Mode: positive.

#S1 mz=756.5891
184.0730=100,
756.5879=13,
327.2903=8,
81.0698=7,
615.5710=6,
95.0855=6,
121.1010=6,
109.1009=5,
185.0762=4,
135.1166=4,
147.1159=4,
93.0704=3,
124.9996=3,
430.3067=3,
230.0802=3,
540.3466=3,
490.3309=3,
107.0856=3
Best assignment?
Composition C43H83NO7P+; not identified further. RT = 1022 s.
Annotated peaks: 756.5879 C43H83NO7P+ precursor | 615.5710 C41H75O3+ (C2H8NO4P lost) | 184.0730 C5H15NO4P+ | 121.1010 C9H13+ | 109.1009 C8H13+ | 95.0855 C7H11+ | 81.0698 C6H9+

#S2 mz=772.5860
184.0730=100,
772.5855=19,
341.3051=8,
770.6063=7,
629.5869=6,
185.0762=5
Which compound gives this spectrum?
Composition C43H83NO8P+; not identified further. Likely class: Glycerophospholipids. RT = 1023 s.
Annotated peaks: 772.5855 C43H83NO8P+ precursor | 629.5869 C42H77O3+ (CH6NO5P lost) | 341.3051 C21H41O3+ | 184.0730 C5H15NO4P+

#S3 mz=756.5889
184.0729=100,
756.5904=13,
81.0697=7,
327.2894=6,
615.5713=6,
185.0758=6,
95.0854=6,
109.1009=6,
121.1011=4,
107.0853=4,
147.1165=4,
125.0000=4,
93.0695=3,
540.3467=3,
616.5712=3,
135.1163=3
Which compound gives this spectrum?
Composition C43H83NO7P+; not identified further. Likely class: Glycerophospholipids. RT = 1026 s.
Annotated peaks: 756.5904 C43H83NO7P+ precursor | 615.5713 C41H75O3+ (C2H8NO4P lost) | 327.2894 C20H39O3+ | 184.0729 C5H15NO4P+ | 121.1011 C9H13+ | 109.1009 C8H13+ | 95.0854 C7H11+ | 81.0697 C6H9+

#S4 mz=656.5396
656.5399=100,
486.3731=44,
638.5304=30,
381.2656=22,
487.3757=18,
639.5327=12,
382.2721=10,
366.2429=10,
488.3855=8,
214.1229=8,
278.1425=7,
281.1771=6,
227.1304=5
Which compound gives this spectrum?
Tentative composition C45H70NO2+. RT = 1027 s.
Annotated peaks: 656.5399 C45H70NO2+ precursor | 638.5304 C45H68NO+ (H2O lost) | 488.3855 C34H50NO+ (C11H20O lost) | 486.3731 C34H48NO+ (C11H22O lost) | 382.2721 C25H36NO2+ | 381.2656 C25H35NO2+• | 366.2429 C24H32NO2+ | 281.1771 C19H23NO+• | 227.1304 C15H17NO+• | 214.1229 C14H16NO+

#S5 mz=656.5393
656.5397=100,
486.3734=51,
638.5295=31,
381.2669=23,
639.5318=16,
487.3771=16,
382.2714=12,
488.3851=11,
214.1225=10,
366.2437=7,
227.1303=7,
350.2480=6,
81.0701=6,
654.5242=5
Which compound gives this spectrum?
Tentative composition C45H70NO2+. RT = 1029 s.
Annotated peaks: 656.5397 C45H70NO2+ precursor | 638.5295 C45H68NO+ (H2O lost) | 486.3734 C34H48NO+ (C11H22O lost) | 382.2714 C25H36NO2+ | 381.2669 C25H35NO2+• | 350.2480 C24H32NO+ | 227.1303 C15H17NO+• | 214.1225 C14H16NO+ | 81.0701 C6H9+

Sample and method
Organism: Ircinia (sponge)
Method: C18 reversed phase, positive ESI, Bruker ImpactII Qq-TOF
Extract: dichloromethane-methanol (1:1)
Setting: Solomon Islands
Material: frozen sponge tissue
Dataset: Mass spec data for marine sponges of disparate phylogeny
